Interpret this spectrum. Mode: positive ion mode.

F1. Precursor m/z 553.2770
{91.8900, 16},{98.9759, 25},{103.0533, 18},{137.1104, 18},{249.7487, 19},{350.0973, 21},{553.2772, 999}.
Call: Unknown. Collision energy 27.5.
